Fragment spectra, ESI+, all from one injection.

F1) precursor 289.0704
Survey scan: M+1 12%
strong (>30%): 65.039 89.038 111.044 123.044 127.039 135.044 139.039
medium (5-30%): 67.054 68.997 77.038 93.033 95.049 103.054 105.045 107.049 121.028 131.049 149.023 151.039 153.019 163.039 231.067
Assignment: C15H13O6+; most likely C15H12O6 as [M+H]+. No structure assigned. Retention time: 163 s. CE 60.
Ranked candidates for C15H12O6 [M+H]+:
2-(3,4-dihydroxyphenyl)-2H-chromene-3,5,7-triol, OC1=Cc2c(O)cc(O)cc2OC1c1ccc(O)c(O)c1 (0.12)
Oc1ccc2c(c1)OC1c3c(O)cc(O)cc3OC2C1O (0.06)
2-(2,6-dihydroxyphenyl)-5,7-dihydroxy-4H-chromen-3-one, O=C1Cc2c(O)cc(O)cc2OC1c1c(O)cccc1O (0.05)
something else (0.77)

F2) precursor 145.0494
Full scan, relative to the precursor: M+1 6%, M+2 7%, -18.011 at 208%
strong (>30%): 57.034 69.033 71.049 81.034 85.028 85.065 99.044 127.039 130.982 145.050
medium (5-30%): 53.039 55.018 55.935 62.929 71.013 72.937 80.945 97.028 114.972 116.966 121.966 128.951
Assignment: Peaks explained: 99.044 C5H7O2+, 85.028 C4H5O2+, 69.033 C4H5O+. Ion formula C6H9O4+; adduct and structure open. Retention time: 158 s. CE 60.

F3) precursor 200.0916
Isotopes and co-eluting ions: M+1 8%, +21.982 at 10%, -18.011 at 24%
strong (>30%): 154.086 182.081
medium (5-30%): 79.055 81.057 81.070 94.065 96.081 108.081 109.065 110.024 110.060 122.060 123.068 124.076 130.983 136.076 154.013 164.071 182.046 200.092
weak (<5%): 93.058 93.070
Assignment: Assigned ions: 182.081 C9H12NO3+, 154.086 C8H12NO2+. C9H14NO4+; most likely C9H13NO4 as [M+H]+. No structure assigned. Retention time: 163 s. CE 60.

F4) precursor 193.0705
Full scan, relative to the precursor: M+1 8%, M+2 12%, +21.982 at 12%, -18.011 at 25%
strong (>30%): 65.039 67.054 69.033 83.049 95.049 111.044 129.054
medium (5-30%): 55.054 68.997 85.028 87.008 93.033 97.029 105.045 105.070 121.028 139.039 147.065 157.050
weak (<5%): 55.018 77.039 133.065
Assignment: Fragments: 111.044 C6H7O2+, 83.049 C5H7O+. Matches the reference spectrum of Quinic acid. Formula C7H12O6, ion [M+H]+, structure O=C(O)C1(O)CC(O)C(O)C(O)C1. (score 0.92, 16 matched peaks). Retention time: 157 s. CE 60.

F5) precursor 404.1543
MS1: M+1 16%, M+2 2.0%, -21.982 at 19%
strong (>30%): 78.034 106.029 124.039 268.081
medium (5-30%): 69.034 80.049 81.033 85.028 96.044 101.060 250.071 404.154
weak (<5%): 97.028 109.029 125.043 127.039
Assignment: C17H26NO10+; most likely C17H25NO10 as [M+H]+. No structure assigned. Retention time: 163 s. CE 60.

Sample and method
Species: Quercus ilex
MS platform: Thermo Q Exactive Orbitrap
Treatment: combined stress (P. cinnamomi inoculation plus drought)
Method: positive mode
Time: day 12
Material: leaf
Sample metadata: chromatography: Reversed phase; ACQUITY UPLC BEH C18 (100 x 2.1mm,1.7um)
Project: Untargeted metabolomics of Quercus ilex seedlings under drought and Phytophthora cinnamomi inoculation stresses
